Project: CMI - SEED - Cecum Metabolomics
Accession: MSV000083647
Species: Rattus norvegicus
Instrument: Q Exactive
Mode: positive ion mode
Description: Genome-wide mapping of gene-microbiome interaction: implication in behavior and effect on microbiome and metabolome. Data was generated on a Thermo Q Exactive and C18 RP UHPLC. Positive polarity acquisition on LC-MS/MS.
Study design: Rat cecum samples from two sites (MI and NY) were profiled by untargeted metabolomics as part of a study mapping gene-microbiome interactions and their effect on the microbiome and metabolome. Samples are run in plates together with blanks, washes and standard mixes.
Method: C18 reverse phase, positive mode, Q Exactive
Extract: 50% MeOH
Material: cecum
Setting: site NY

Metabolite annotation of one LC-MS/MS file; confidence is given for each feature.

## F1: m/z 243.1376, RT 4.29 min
MAJOR (20-100%): 123.0439 [C7H7O2+ (loss of C9H12)],133.0646 [C9H9O+ (loss of C7H10O)],199.1113 [C14H15O+ (loss of C2H4O)],215.1432 [C15H19O+ (loss of CO)],243.1378 [precursor] | MINOR (0-20%): 55.0546,60.0164,79.0543 [C6H7+ (loss of C10H12O2)],81.0700 [C6H9+ (loss of C10H10O2)],93.0704 [C7H9+ (loss of C9H10O2)],105.0699 [C8H9+ (loss of C8H10O2)],107.0491 [C7H7O+ (loss of C9H12O)],133.1009 [C10H13+ (loss of C6H6O2)],135.0802 [C9H11O+ (loss of C7H8O)],145.1015 [C11H13+ (loss of C5H6O2)],147.0800 [C10H11O+ (loss of C6H8O)],149.0598,155.0845,159.0801 [C11H11O+ (loss of C5H8O)],161.0958 [C11H13O+ (loss of C5H6O)],163.0754 [C10H11O2+ (loss of C6H8)],169.1009 [C13H13+ (loss of C3H6O2)],171.1180,173.0958 [C12H13O+ (loss of C4H6O)],173.1324 [C13H17+ (loss of C3H2O2)],174.1031,183.1165 [C14H15+ (loss of C2H4O2)],186.1036 [C13H14O+•],187.1117 [C13H15O+ (loss of C3H4O)],187.1489 [C14H19+ (loss of C2O2)],197.1325 [C15H17+ (loss of CH2O2)],200.1152,201.1275 [C14H17O+ (loss of C2H2O)],216.0477,225.1266 [C16H17O+ (loss of H2O)],225.1628
-> Ion formula C16H19O2+; adduct and structure open. (p = 1.00)

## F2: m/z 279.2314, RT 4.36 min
MAJOR (20-100%): 67.0545 [C5H7+],69.0702 [C5H9+],81.0700 [C6H9+ (loss of C12H22O2)],93.0698 [C7H9+ (loss of C11H22O2)],95.0855 [C7H11+ (loss of C11H20O2)],107.0854 [C8H11+ (loss of C10H20O2)],109.1012 [C8H13+ (loss of C10H18O2)],121.1011 [C9H13+ (loss of C9H18O2)],123.1167 [C9H15+ (loss of C9H16O2)],135.1167 [C10H15+ (loss of C8H16O2)],261.2212 [C18H29O+ (loss of H2O)],279.2322 [precursor] | MINOR (0-20%): 55.0547 [C4H7+],57.0340,71.0496,79.0543 [C6H7+],83.0857 [C6H11+ (loss of C12H20O2)],85.0648 [C5H9O+ (loss of C13H22O)],91.0543,97.0648 [C6H9O+ (loss of C12H22O)],97.1013 [C7H13+ (loss of C11H18O2)],105.0697 [C8H9+ (loss of C10H22O2)],111.0803,119.0856 [C9H11+ (loss of C9H20O2)],131.0854 [C10H11+ (loss of C8H20O2)],133.1007 [C10H13+ (loss of C8H18O2)],137.1324 [C10H17+ (loss of C8H14O2)],145.1014 [C11H13+ (loss of C7H18O2)],147.1167 [C11H15+ (loss of C7H16O2)],149.1324 [C11H17+ (loss of C7H14O2)],159.1169,161.1322 [C12H17+ (loss of C6H14O2)],163.1476,173.1330,187.1475,243.2106 [C18H27+ (loss of 2 H2O)]
-> Ion formula C18H31O2+; adduct and structure open. Likely class: Fatty Acyls. (p = 1.00)

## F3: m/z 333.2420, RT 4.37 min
MAJOR (20-100%): 149.1325 [C11H17+ (loss of C10H16O3)],333.2422 [precursor] | MINOR (0-20%): 79.0543 [C6H7+],81.0700 [C6H9+],93.0699 [C7H9+],95.0854 [C7H11+],105.0697 [C8H9+],107.0855 [C8H11+],109.1011 [C8H13+],119.0854 [C9H11+],121.1011 [C9H13+],131.0852 [C10H11+],133.1008 [C10H13+],135.1170 [C10H15+ (loss of C11H18O3)],143.0856 [C11H11+ (loss of C10H22O3)],145.1014 [C11H13+ (loss of C10H20O3)],147.1166 [C11H15+ (loss of C10H18O3)],153.0903 [C9H13O2+ (loss of C12H20O)],157.1011 [C12H13+ (loss of C9H20O3)],159.1171 [C12H15+ (loss of C9H18O3)],161.1325 [C12H17+ (loss of C9H16O3)],171.1166 [C13H15+ (loss of C8H18O3)],173.1322 [C13H17+ (loss of C8H16O3)],175.1484 [C13H19+ (loss of C8H14O3)],185.1326 [C14H17+ (loss of C7H16O3)],187.1118 [C13H15O+ (loss of C8H18O2)],187.1479 [C14H19+ (loss of C7H14O3)],189.1269 [C13H17O+ (loss of C8H16O2)],197.1325,199.1485 [C15H19+ (loss of C6H14O3)],215.1421 [C15H19O+ (loss of C6H14O2)],255.2110 [C19H27+ (loss of C2H6O3)],269.2260 [C20H29+ (loss of CH2O2 + H2O)],279.2103 [C21H27+ (loss of 3 H2O)],297.2206 [C21H29O+ (loss of 2 H2O)],315.2314 [C21H31O2+ (loss of H2O)]
-> Likely formula C21H32O3 ([M+H]+, ion C21H33O3+). (p = 0.93).
Ranked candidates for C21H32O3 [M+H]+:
- CC12CCC3C(CCC4CC(O)CCC43C)C1CC=C2C(=O)CO (in silico), p=0.10
- Alfaxalone, CC(=O)C1CCC2C3CCC4CC(O)CCC4(C)C3C(=O)CC12C, p=0.07
- CC(=O)C1=CC(O)C2C3CCC4CC(O)CCC4(C)C3CCC12C, p=0.06
- CC(=O)C1CC2C3CCC4CC(O)CCC4(C)C3CCC2(C)C1=O, p=0.04
- CC(=O)C12OC1CC1C3CCC4CC(O)CCC4(C)C3CCC12C, p=0.03
- other, p=0.70

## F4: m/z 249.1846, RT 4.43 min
MAJOR (20-100%): 93.0698 [C7H9+ (loss of C9H16O2)],107.0855 [C8H11+ (loss of C8H14O2)],121.1010 [C9H13+ (loss of C7H12O2)],123.0438 [C7H7O2+ (loss of C9H18)],135.1166 [C10H15+ (loss of C6H10O2)],149.0595 [C9H9O2+ (loss of C7H16)],163.0752 [C10H11O2+ (loss of C6H14)],249.1847 [precursor] | MINOR (0-20%): 67.0545 [C5H7+ (loss of C11H18O2)],69.0702 [C5H9+ (loss of C11H16O2)],79.0542 [C6H7+ (loss of C10H18O2)],81.0700 [C6H9+ (loss of C10H16O2)],83.0854 [C6H11+ (loss of C10H14O2)],91.0541 [C7H7+ (loss of C9H18O2)],95.0855 [C7H11+ (loss of C9H14O2)],105.0697 [C8H9+ (loss of C8H16O2)],109.1009 [C8H13+ (loss of C8H12O2)],111.0801,119.0852 [C9H11+ (loss of C7H14O2)],131.0853 [C10H11+ (loss of C6H14O2)],133.1010 [C10H13+ (loss of C6H12O2)],135.0802 [C9H11O+ (loss of C7H14O)],137.0956 [C9H13O+ (loss of C7H12O)],145.1010 [C11H13+ (loss of C5H12O2)],147.1166 [C11H15+ (loss of C5H10O2)],149.0958 [C10H13O+ (loss of C6H12O)],149.1322,151.1114 [C10H15O+ (loss of C6H10O)],153.0911 [C9H13O2+ (loss of C7H12)],167.1066,203.1789 [C15H23+ (loss of CH2O2)],213.1637 [C16H21+ (loss of 2 H2O)],231.1737 [C16H23O+ (loss of H2O)]
-> Ion formula C16H25O2+; adduct and structure open. (p = 1.00)

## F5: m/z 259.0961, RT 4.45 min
MAJOR (20-100%): 121.0648 [C8H9O+ (loss of C7H6O3)],149.0596 [C9H9O2+ (loss of C6H6O2)] | MINOR (0-20%): 119.0494 [C8H7O+ (loss of C7H8O3)],137.0597 [C8H9O2+ (loss of C7H6O2)],165.0550 [C9H9O3+ (loss of C6H6O)],213.0910 [C14H13O2+ (loss of CH2O2)],224.1238,259.0960 [precursor]
-> Ion formula C15H15O4+; adduct and structure open. Likely class: Stilbenes. (p = 1.00)

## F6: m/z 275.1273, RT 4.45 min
MAJOR (20-100%): 275.1272 [precursor] | MINOR (0-20%): 69.0701 [C5H9+],81.0702 [C6H9+ (loss of C10H10O4)],93.0697 [C7H9+ (loss of C9H10O4)],95.0492 [C6H7O+ (loss of C10H12O3)],97.0645 [C6H9O+ (loss of C10H10O3)],105.0698 [C8H9+ (loss of C8H10O4)],109.0112,133.0645 [C9H9O+ (loss of C7H10O3)],136.0462,149.0597 [C9H9O2+ (loss of C7H10O2)],150.0911,151.0755 [C9H11O2+ (loss of C7H8O2)],159.1167 [C12H15+ (loss of C4H4O4)],161.0594 [C10H9O2+ (loss of C6H10O2)],162.0673 [C10H10O2+•],179.0701 [C10H11O3+ (loss of C6H8O)],185.7782,187.1116 [C13H15O+ (loss of C3H4O3)],201.1267 [C14H17O+ (loss of C2H2O3)],229.1238,257.1172 [C16H17O3+ (loss of H2O)]
-> Ion formula C16H19O4+; adduct and structure open. (p = 0.99)

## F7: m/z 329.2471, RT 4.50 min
MAJOR (20-100%): 135.1166 [C10H15+ (loss of C12H18O2)],147.1167 [C11H15+ (loss of C11H18O2)],161.1322 [C12H17+ (loss of C10H16O2)],175.1481 [C13H19+ (loss of C9H14O2)],255.2108 [C19H27+ (loss of C3H6O2)],329.2470 [precursor] | MINOR (0-20%): 73.9321,81.0700 [C6H9+],93.0698 [C7H9+],105.0702 [C8H9+],107.0853 [C8H11+],109.1011 [C8H13+],119.0854 [C9H11+],121.1013 [C9H13+],133.1011 [C10H13+ (loss of C12H20O2)],145.1009 [C11H13+ (loss of C11H20O2)],149.1325 [C11H17+ (loss of C11H16O2)],159.1175 [C12H15+ (loss of C10H18O2)],163.1474 [C12H19+ (loss of C10H14O2)],173.1322 [C13H17+ (loss of C9H16O2)],197.1317 [C15H17+ (loss of C7H16O2)],253.1935,256.2149,271.2053 [C19H27O+ (loss of C3H6O)],293.2271 [C22H29+ (loss of 2 H2O)],311.2359 [C22H31O+ (loss of H2O)]
-> Ion formula C22H33O2+; adduct and structure open. (p = 1.00)

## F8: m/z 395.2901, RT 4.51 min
MAJOR (20-100%): 70.0654 [C4H8N+],87.0917 [C4H11N2+],359.2692 [C22H35N2O2+ (loss of 2 H2O)],377.2796 [C22H37N2O3+ (loss of H2O)] | MINOR (0-20%): 67.0545 [C5H7+],81.0702 [C6H9+],88.0759 [C4H10NO+],109.1013,147.0810 [C10H11O+],151.0760 [C9H11O2+],157.1014,163.0755 [C10H11O2+],175.0753 [C11H11O2+],229.1943,245.1909 [C17H25O+ (loss of C5H14N2O3)],273.1851,330.2419 [C21H32NO2+ (loss of CH7NO2)],360.2590,378.2850,395.2926 [precursor]
-> Likely formula C22H38N2O4 ([M+H]+, ion C22H39N2O4+). (p = 0.84)

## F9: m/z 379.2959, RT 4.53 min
MAJOR (20-100%): 72.0810 [C4H10N+],362.2669,379.2966 [precursor] | MINOR (0-20%): 67.0545 [C5H7+],69.0703 [C5H9+],81.0701 [C6H9+],91.0540 [C7H7+],93.0700 [C7H9+],95.0856 [C7H11+],107.0852 [C8H11+],109.1011 [C8H13+],113.0594 [C6H9O2+],113.1408,119.0857 [C9H11+],133.1010 [C10H13+],135.1170 [C10H15+],143.0857 [C11H11+],145.1010 [C11H13+],149.1325 [C11H17+],159.1176 [C12H15+],161.1322 [C12H17+],173.1314,180.7818,197.1320 [C15H17+ (loss of C7H22N2O3)],211.1476,217.1073,227.1801,251.1796 [C19H23+ (loss of C3H16N2O3)],344.2606,361.2857 [C22H37N2O2+ (loss of H2O)]
-> Ion formula C22H39N2O3+; adduct and structure open. (p = 0.99)

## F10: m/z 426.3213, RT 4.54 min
MAJOR (20-100%): 159.1169 [C12H15+],337.2523 [C24H33O+ (loss of H11NO4)],355.2631 [C24H35O2+ (loss of H9NO3)],373.2737 [C24H37O3+ (loss of 2 H2O + NH3)] | MINOR (0-20%): 81.0702 [C6H9+],95.0856 [C7H11+],105.0698 [C8H9+],107.0857 [C8H11+],109.1013 [C8H13+],112.0087,119.0850 [C9H11+],121.1014 [C9H13+],131.0857 [C10H11+],133.1015 [C10H13+],135.1167 [C10H15+],145.1011 [C11H13+],147.1166 [C11H15+],149.1323 [C11H17+],161.1327 [C12H17+],165.1274,171.1170,173.1323 [C13H17+],177.1275,185.1325 [C14H17+],187.1478 [C14H19+],193.1218,199.1487 [C15H19+],213.1635 [C16H21+],227.1798 [C17H23+ (loss of C7H21NO5)],241.1945,255.1745,319.2426,356.2668
-> Formula C24H40O5, ion [M+NH4]+. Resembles cholic acid (CC(CCC(=O)O)C1CCC2C3C(O)CC4CC(O)CCC4(C)C3CC(O)C12C) but not peak for peak; possibly an isomer.

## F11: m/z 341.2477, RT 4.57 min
MAJOR (20-100%): 341.2479 [precursor] | MINOR (0-20%): 93.0698 [C7H9+],95.0854 [C7H11+],105.0704 [C8H9+],107.0852 [C8H11+],109.1010 [C8H13+],113.9502,119.0854 [C9H11+],121.1012 [C9H13+],133.1010 [C10H13+],135.1168 [C10H15+],145.1015 [C11H13+ (loss of C12H20O2)],147.1170 [C11H15+ (loss of C12H18O2)],159.1172 [C12H15+ (loss of C11H18O2)],161.1328 [C12H17+ (loss of C11H16O2)],161.8367,171.1177 [C13H15+ (loss of C10H18O2)],173.1331 [C13H17+ (loss of C10H16O2)],179.1081,185.1312,199.1482 [C15H19+ (loss of C8H14O2)],213.1278 [C15H17O+ (loss of C8H16O)],213.1636 [C16H21+ (loss of C7H12O2)],231.1380 [C15H19O2+ (loss of C8H14)],245.1541 [C16H21O2+ (loss of C7H12)],254.2038 [C19H26+•],279.2124,281.2261 [C21H29+ (loss of C2H4O2)],305.2235,323.2376 [C23H31O+ (loss of H2O)],325.2605
-> Likely formula C23H36O4 ([M+H-2H2O]+, ion C23H33O2+). (p = 0.82).
Ranked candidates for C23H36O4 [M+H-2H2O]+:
- CC(CC(=O)O)C1=CCC2C3CCC4CC(O)CCC4(C)C3CC(O)C12C, p=0.10
- CC(CC(=O)O)C1C=CC2C3C(O)CC4CC(O)CCC4(C)C3CCC12C (in silico), p=0.08
- CC(=O)C1C(CC(=O)O)CC2C3CCC4CC(O)CCC4(C)C3CCC21C, p=0.05
- other, p=0.77

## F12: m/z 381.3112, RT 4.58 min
MAJOR (20-100%): 58.0655 [C3H8N+],70.0654 [C4H8N+],363.3006 [C22H39N2O2+ (loss of H2O)],381.3138 [precursor] | MINOR (0-20%): 56.0064,67.0548 [C5H7+],74.9961,81.0704 [C6H9+],83.0858 [C6H11+],87.0920 [C4H11N2+],88.0758 [C4H10NO+],95.0858 [C7H11+],107.0865 [C8H11+],109.1015 [C8H13+],121.1014 [C9H13+],123.1169 [C9H15+],126.0912 [C7H12NO+],133.1017 [C10H13+],140.1689,149.1329 [C11H17+],231.2124,316.2646 [C21H34NO+ (loss of CH7NO2)],334.2753 [C21H36NO2+ (loss of CH5NO)],364.3032
-> Likely formula C22H40N2O3 ([M+H]+, ion C22H41N2O3+). (p = 0.81)

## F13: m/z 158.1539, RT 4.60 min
MAJOR (20-100%): 102.0913 [C5H12NO+ (loss of C4H8)],158.1539 [precursor] | MINOR (0-20%): 57.0703 [C4H9+ (loss of C5H11NO)],103.0947,117.9593
-> Likely formula C9H19NO ([M+H]+, ion C9H20NO+). (p = 0.98)

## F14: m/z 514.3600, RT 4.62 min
MAJOR (20-100%): 59.0496 [C3H7O+],131.0702 [C6H11O3+] | MINOR (0-20%): 103.0754 [C5H11O2+],117.0909 [C6H13O2+]
-> Likely formula C24H48O10 ([M+NH4]+, ion C24H52NO10+). (p = 0.98).
Ranked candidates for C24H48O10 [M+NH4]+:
- CC(O)COC(C)COC(C)COC(C)COC(C)COC(C)COC(C)COC(C)C(=O)O (in silico), p=0.16
- CC(O)COC(C)COC(C)COC(C)C(=O)OC(C)COC(C)COC(C)COC(C)CO, p=0.08
- CC(O)COC(C)COC(C)COC(C)COC(C)COC(C)COC(C)COCCC(=O)O, p=0.04
- other, p=0.72

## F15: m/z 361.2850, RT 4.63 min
MAJOR (20-100%): 72.0811 [C4H10N+],81.0700 [C6H9+],344.2581 [C22H34NO2+ (loss of NH3)],361.2849 [precursor] | MINOR (0-20%): 54.0629,67.0545 [C5H7+],69.0701 [C5H9+],73.9762,95.0858 [C7H11+],109.1010 [C8H13+],119.0852 [C9H11+],143.0848 [C11H11+],147.0804 [C10H11O+],151.0754 [C9H11O2+],157.1006 [C12H13+],163.0757 [C10H11O2+ (loss of C12H26N2)],171.1162 [C13H15+ (loss of C9H22N2O2)],172.8741,175.0752 [C11H11O2+ (loss of C11H26N2)],175.1129,178.0860 [C10H12NO2+ (loss of C12H25N)],182.0551,201.1288,227.1794 [C17H23+ (loss of C5H14N2O2)],245.1899 [C17H25O+ (loss of C5H12N2O)],255.1756,273.1843 [C18H25O2+ (loss of C4H12N2)],290.2112 [C18H28NO2+ (loss of C4H9N)],296.2281
-> Ion formula C22H37N2O2+; adduct and structure open. (p = 0.99)

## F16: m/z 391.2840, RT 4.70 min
MAJOR (20-100%): 105.0698 [C8H9+],147.1166 [C11H15+],159.1168 [C12H15+],337.2524 [C24H33O+ (loss of 3 H2O)],355.2630 [C24H35O2+ (loss of 2 H2O)],373.2733 [C24H37O3+ (loss of H2O)] | MINOR (0-20%): 67.0546 [C5H7+],81.0700 [C6H9+],93.0699 [C7H9+],95.0854 [C7H11+],99.0439 [C5H7O2+],101.0597 [C5H9O2+],107.0854 [C8H11+],109.1012 [C8H13+],119.0855 [C9H11+],121.1011 [C9H13+],131.0854 [C10H11+],133.1010 [C10H13+],135.1168 [C10H15+],145.1012 [C11H13+],149.1324 [C11H17+],161.1325 [C12H17+],171.1171 [C13H15+],173.1325 [C13H17+],175.1483 [C13H19+],181.1223 [C11H17O2+],185.1323 [C14H17+],187.1483 [C14H19+],199.1479 [C15H19+ (loss of C9H20O4)],207.1376 [C13H19O2+ (loss of C11H20O2)],213.1633 [C16H21+ (loss of C8H18O4)],227.1790 [C17H23+ (loss of C7H16O4)],247.1686 [C16H23O2+ (loss of C8H16O2)],319.2422 [C24H31+ (loss of H8O4)],356.2666,391.2842 [precursor]
-> Likely formula C24H38O4 ([M+H]+, ion C24H39O4+). Likely class: Steroids and steroid derivatives. (p = 0.81).
Ranked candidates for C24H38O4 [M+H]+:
- CC(CCC(=O)O)C1CCC2C3CC(=O)C4CC(O)CCC4(C)C3CCC12C, p=0.09
- 3beta,7beta-Dihydroxychol-5-en-24-oic Acid, CC(CCC(=O)O)C1CCC2C3C(O)C=C4CC(O)CCC4(C)C3CCC12C, p=0.05
- other, p=0.86

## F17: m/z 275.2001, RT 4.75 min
MAJOR (20-100%): 91.0542 [C7H7+ (loss of C11H20O2)],105.0698 [C8H9+ (loss of C10H18O2)],119.0855 [C9H11+ (loss of C9H16O2)],133.1011 [C10H13+ (loss of C8H14O2)],275.2001 [precursor] | MINOR (0-20%): 67.0545 [C5H7+],79.0543 [C6H7+ (loss of C12H20O2)],81.0699 [C6H9+ (loss of C12H18O2)],93.0699 [C7H9+ (loss of C11H18O2)],95.0855 [C7H11+ (loss of C11H16O2)],97.0648 [C6H9O+ (loss of C12H18O)],104.0164,107.0492 [C7H7O+ (loss of C11H20O)],107.0857 [C8H11+ (loss of C10H16O2)],117.0696 [C9H9+ (loss of C9H18O2)],121.1013 [C9H13+ (loss of C9H14O2)],131.0856 [C10H11+ (loss of C8H16O2)],135.0799 [C9H11O+ (loss of C9H16O)],135.1167 [C10H15+ (loss of C8H12O2)],145.1018 [C11H13+ (loss of C7H14O2)],147.1169 [C11H15+ (loss of C7H12O2)],149.0964 [C10H13O+ (loss of C8H14O)],161.1330 [C12H17+ (loss of C6H10O2)],173.0595,178.7926,178.9571,218.0294,223.1187,232.1231,239.1808,246.0217,257.1895 [C18H25O+ (loss of H2O)],261.0454
-> Ion formula C18H27O2+; adduct and structure open. Likely class: Fatty Acyls. (p = 1.00)

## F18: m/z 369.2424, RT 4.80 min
MAJOR (20-100%): 369.2422 [precursor] | MINOR (0-20%): 81.0699 [C6H9+],83.0491 [C5H7O+],95.0854 [C7H11+],108.9346,121.0648 [C8H9O+],121.1008 [C9H13+],133.1011 [C10H13+],145.1011 [C11H13+],157.1010 [C12H13+],159.0808 [C11H11O+],159.1171 [C12H15+],173.0962 [C12H13O+ (loss of C12H20O2)],175.1118 [C12H15O+ (loss of C12H18O2)],187.1111 [C13H15O+ (loss of C11H18O2)],209.1320 [C16H17+ (loss of C8H16O3)],239.1449,244.0300,271.7070,315.1970,333.2202 [C24H29O+ (loss of 2 H2O)],351.2310 [C24H31O2+ (loss of H2O)]
-> Ion formula C24H33O3+; adduct and structure open. Likely class: Steroids and steroid derivatives. (p = 1.00)
